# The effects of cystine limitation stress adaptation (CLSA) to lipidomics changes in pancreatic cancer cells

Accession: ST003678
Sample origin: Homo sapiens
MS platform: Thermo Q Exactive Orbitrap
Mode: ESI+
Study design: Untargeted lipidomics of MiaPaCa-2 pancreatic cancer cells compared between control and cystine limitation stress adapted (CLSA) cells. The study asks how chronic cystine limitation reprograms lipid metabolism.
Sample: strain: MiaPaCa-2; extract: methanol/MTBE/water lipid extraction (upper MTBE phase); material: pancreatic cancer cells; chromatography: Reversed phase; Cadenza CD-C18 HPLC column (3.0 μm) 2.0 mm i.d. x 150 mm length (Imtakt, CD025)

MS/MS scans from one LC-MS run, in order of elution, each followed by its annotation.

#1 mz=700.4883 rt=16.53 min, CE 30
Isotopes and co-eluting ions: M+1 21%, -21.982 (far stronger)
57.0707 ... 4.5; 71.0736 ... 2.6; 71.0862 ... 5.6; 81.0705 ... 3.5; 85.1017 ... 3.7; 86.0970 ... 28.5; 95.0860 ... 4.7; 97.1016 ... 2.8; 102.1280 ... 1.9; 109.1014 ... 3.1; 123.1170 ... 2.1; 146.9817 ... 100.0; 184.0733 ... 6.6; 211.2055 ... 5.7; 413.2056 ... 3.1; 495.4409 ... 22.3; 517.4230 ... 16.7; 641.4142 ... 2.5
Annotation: [M+Na]+ of PC 28:0, C36H72NO8P. (p = 0.94).
Peak formulas, by exact mass: 57.0707 = C4H9+ | 71.0862 = C5H11+ | 86.0970 = C5H12N+ | 95.0860 = C7H11+ | 146.9817 = C2H5NaO4P+ | 211.2055 = C14H27O+

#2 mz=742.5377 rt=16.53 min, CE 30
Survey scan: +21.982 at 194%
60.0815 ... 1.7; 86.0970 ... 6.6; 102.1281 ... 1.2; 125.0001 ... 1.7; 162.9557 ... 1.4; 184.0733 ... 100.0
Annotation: No annotation.

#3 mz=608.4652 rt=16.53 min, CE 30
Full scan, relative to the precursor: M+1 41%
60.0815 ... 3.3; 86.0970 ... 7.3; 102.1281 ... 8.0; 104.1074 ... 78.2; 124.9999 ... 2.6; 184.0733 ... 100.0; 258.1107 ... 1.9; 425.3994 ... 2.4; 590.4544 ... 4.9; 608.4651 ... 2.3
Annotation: Lipid: LPC 24:0 (C32H66NO7P, [M+H]+). The spectrum gives chain length, not branching or attachment site.
Peak formulas, by exact mass: 86.0970 = C5H12N+ | 102.1281 = C6H16N+ | 104.1074 = C5H14NO+ | 184.0733 = C5H15NO4P+ | 590.4544 = C32H65NO6P+ (H2O lost) | 608.4651 = precursor

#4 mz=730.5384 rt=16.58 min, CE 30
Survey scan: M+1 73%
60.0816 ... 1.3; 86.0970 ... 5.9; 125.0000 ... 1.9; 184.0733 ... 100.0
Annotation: The ion is C40H77NO8P+. Likely class: Glycerophospholipids. (p = 1.00).
Peak formulas, by exact mass: 86.0970 = C5H12N+ | 184.0733 = C5H15NO4P+

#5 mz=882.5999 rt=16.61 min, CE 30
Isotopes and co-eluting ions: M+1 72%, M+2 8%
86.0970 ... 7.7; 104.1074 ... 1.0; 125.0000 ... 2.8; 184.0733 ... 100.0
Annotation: Likely formula C52H84NO8P ([M+H]+, ion C52H85NO8P+). Likely class: Glycerophospholipids. (p = 0.96).
Peak formulas, by exact mass: 86.0970 = C5H12N+ | 184.0733 = C5H15NO4P+

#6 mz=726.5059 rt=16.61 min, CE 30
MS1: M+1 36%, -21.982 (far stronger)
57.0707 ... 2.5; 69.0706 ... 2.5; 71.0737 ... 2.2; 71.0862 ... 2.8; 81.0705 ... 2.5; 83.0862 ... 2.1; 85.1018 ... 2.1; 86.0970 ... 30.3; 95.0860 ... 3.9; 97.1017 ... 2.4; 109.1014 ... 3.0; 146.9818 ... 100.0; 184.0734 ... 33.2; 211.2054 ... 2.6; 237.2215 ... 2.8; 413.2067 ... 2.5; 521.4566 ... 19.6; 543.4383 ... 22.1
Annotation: [M+Na]+ of PC 30:1, C38H74NO8P. (p = 0.92).
Peak formulas, by exact mass: 86.0970 = C5H12N+ | 146.9818 = C2H5NaO4P+ | 543.4383 = C33H60NaO4+ (C5H14NO4P lost)

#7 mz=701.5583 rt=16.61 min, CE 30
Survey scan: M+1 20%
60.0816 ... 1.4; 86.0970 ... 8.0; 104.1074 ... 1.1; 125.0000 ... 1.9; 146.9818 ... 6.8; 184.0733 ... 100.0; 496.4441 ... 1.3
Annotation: [M+H]+ of SM 34:2;O2, C39H77N2O6P. (p = 0.96).
Peak formulas, by exact mass: 86.0970 = C5H12N+ | 184.0733 = C5H15NO4P+

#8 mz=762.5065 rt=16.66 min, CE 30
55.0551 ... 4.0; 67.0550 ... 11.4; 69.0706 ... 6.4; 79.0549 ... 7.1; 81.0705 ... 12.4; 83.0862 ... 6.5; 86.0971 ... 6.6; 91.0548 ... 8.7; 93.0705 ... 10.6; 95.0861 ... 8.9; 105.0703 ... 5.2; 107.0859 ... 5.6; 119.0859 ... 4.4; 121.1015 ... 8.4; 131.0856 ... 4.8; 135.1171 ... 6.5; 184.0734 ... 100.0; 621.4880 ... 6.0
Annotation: The ion is C43H73NO8P+. Likely class: Glycerophospholipids. (p = 0.99).
Peak formulas, by exact mass: 67.0550 = C5H7+ | 69.0706 = C5H9+ | 79.0549 = C6H7+ | 81.0705 = C6H9+ | 83.0862 = C6H11+ | 86.0971 = C5H12N+ | 91.0548 = C7H7+ | 93.0705 = C7H9+ | 95.0861 = C7H11+ | 105.0703 = C8H9+ | 107.0859 = C8H11+ | 119.0859 = C9H11+ | 121.1015 = C9H13+ | 131.0856 = C10H11+ | 135.1171 = C10H15+ | 184.0734 = C5H15NO4P+ | 621.4880 = C41H65O4+ (C2H8NO4P lost)

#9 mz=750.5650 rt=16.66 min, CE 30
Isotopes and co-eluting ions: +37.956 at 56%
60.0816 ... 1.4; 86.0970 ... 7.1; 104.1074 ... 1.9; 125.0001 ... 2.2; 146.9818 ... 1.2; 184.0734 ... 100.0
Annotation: Not annotated.

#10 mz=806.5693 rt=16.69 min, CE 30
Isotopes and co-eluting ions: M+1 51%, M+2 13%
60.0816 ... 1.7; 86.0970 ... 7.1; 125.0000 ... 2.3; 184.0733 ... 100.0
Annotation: [M+H]+ of PC 38:6, C46H80NO8P. (p = 0.97).
Peak formulas, by exact mass: 86.0970 = C5H12N+ | 184.0733 = C5H15NO4P+

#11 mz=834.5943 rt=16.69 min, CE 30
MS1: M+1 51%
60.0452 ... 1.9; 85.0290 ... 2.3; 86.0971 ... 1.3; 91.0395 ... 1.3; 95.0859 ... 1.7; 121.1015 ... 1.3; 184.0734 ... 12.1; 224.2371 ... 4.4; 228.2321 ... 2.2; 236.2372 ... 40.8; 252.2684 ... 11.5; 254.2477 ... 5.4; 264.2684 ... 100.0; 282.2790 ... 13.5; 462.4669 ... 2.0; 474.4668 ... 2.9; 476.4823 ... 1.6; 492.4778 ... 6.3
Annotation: Likely formula C44H83NO13 ([M+H]+, ion C44H84NO13+). Likely class: Sphingolipids. (p = 0.96).
Peak formulas, by exact mass: 184.0734 = C9H12O4+• | 224.2371 = C15H30N+ | 236.2372 = C16H30N+ | 252.2684 = C17H34N+ | 254.2477 = C16H32NO+ | 264.2684 = C18H34N+ | 282.2790 = C18H36NO+ | 492.4778 = C32H62NO2+

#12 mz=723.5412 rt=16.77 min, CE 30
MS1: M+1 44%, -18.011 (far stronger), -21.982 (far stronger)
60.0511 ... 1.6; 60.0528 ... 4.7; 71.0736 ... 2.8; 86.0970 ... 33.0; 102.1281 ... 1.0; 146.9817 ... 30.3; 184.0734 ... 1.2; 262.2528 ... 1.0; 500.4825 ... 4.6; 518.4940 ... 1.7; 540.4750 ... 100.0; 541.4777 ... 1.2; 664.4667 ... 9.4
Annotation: [M+Na]+ of SM 34:2;O2, C39H77N2O6P. (p = 0.98).
Peak formulas, by exact mass: 86.0970 = C5H12N+ | 146.9817 = C2H5NaO4P+ | 540.4750 = C34H63NNaO2+ (C5H14NO4P lost) | 664.4667 = C36H68NNaO6P+ (C3H9N lost)

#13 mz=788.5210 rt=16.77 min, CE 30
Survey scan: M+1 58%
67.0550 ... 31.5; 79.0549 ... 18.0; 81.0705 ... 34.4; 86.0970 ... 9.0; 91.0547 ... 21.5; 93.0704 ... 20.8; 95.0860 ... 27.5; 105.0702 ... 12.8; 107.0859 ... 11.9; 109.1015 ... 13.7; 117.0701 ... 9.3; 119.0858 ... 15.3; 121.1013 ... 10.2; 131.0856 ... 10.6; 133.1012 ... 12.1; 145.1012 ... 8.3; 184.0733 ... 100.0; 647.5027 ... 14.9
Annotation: The ion is C45H75NO8P+. Likely class: Glycerophospholipids. (p = 0.99).
Peak formulas, by exact mass: 67.0550 = C5H7+ | 79.0549 = C6H7+ | 81.0705 = C6H9+ | 86.0970 = C5H12N+ | 91.0547 = C7H7+ | 93.0704 = C7H9+ | 95.0860 = C7H11+ | 105.0702 = C8H9+ | 107.0859 = C8H11+ | 109.1015 = C8H13+ | 117.0701 = C9H9+ | 119.0858 = C9H11+ | 121.1013 = C9H13+ | 131.0856 = C10H11+ | 133.1012 = C10H13+ | 145.1012 = C11H13+ | 184.0733 = C5H15NO4P+

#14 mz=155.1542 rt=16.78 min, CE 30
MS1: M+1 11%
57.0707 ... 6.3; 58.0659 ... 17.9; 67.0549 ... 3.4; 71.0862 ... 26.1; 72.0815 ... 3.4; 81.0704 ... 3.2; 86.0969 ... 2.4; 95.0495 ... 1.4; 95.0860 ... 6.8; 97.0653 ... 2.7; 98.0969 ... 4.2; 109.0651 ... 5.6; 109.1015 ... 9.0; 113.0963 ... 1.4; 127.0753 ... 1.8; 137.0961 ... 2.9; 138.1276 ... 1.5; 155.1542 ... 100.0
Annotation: The ion is C9H19N2+. (p = 0.99).
Peak formulas, by exact mass: 57.0707 = C4H9+ (C5H10N2 lost) | 58.0659 = C3H8N+ (C6H11N lost) | 67.0549 = C5H7+ (C4H12N2 lost) | 71.0862 = C5H11+ (C4H8N2 lost) | 72.0815 = C4H10N+ (C5H9N lost) | 81.0704 = C6H9+ (C3H10N2 lost) | 86.0969 = C5H12N+ (C4H7N lost) | 95.0860 = C7H11+ (C2H8N2 lost) | 98.0969 = C6H12N+ (C3H7N lost) | 109.1015 = C8H13+ (CH6N2 lost) | 138.1276 = C9H16N+ (NH3 lost) | 155.1542 = precursor

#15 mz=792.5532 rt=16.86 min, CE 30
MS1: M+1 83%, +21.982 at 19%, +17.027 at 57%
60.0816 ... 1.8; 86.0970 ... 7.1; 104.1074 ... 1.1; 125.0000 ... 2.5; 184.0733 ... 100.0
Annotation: The ion is C45H79NO8P+. Likely class: Glycerophospholipids. (p = 0.99).
Peak formulas, by exact mass: 86.0970 = C5H12N+ | 184.0733 = C5H15NO4P+

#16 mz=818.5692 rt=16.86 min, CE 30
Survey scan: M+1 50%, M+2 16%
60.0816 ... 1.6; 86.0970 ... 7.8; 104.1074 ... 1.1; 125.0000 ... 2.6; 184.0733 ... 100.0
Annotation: The ion is C47H81NO8P+. Likely class: Glycerophospholipids. (p = 0.94).
Peak formulas, by exact mass: 86.0970 = C5H12N+ | 184.0733 = C5H15NO4P+

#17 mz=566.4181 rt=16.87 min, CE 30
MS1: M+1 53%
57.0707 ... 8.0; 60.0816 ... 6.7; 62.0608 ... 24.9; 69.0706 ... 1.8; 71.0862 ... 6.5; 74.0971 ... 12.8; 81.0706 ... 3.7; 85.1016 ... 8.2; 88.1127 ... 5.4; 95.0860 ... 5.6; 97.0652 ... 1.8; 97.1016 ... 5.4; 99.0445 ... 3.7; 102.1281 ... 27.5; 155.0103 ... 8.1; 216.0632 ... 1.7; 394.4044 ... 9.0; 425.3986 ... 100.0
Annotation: Lipid: LPE 24:0 (C29H60NO7P, [M+H]+). Branching and the place of the chain on the backbone are not determined.
Peak formulas, by exact mass: 57.0707 = C4H9+ | 62.0608 = C2H8NO+ | 71.0862 = C5H11+ | 74.0971 = C4H12N+ | 85.1016 = C6H13+ | 88.1127 = C5H14N+ | 95.0860 = C7H11+ | 97.1016 = C7H13+ | 102.1281 = C6H16N+ | 155.0103 = C3H8O5P+ | 394.4044 = C26H52NO+ (C3H9O6P lost) | 425.3986 = C27H53O3+ (C2H8NO4P lost)

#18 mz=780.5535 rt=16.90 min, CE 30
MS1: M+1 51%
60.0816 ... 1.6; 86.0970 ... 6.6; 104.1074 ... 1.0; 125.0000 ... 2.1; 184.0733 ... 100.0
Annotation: PC 36:5, C44H78NO8P, [M+H]+; phosphatidylcholine by its class-specific fragments.
Peak formulas, by exact mass: 86.0970 = C5H12N+ | 184.0733 = C5H15NO4P+

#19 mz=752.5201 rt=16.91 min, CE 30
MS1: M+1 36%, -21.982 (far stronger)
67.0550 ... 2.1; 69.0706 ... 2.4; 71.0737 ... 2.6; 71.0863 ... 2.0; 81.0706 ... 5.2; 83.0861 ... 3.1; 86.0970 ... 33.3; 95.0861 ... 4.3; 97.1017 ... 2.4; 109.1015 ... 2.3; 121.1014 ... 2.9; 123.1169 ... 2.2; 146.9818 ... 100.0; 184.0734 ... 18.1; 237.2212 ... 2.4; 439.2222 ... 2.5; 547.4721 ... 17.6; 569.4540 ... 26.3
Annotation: The ion is C40H76NNaO8P+. Likely class: Glycerophospholipids. (p = 0.93).
Peak formulas, by exact mass: 81.0706 = C6H9+ | 86.0970 = C5H12N+ | 95.0861 = C7H11+ | 146.9818 = C2H5NaO4P+

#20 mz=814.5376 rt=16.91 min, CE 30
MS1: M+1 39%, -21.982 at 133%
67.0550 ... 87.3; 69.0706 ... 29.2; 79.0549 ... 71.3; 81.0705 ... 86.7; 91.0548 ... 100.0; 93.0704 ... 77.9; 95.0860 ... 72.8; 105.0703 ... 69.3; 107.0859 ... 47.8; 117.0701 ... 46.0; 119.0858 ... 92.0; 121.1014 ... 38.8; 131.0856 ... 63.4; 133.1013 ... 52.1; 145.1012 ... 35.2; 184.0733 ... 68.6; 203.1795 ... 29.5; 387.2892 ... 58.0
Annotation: The ion is C45H78NNaO8P+. Likely class: Glycerophospholipids. Another ion of the same compound would help confirm this. (p = 0.97).
Peak formulas, by exact mass: 67.0550 = C5H7+ | 69.0706 = C5H9+ | 79.0549 = C6H7+ | 81.0705 = C6H9+ | 91.0548 = C7H7+ | 93.0704 = C7H9+ | 95.0860 = C7H11+ | 105.0703 = C8H9+ | 107.0859 = C8H11+ | 117.0701 = C9H9+ | 119.0858 = C9H11+ | 121.1014 = C9H13+ | 131.0856 = C10H11+ | 133.1013 = C10H13+ | 145.1012 = C11H13+ | 203.1795 = C15H23+
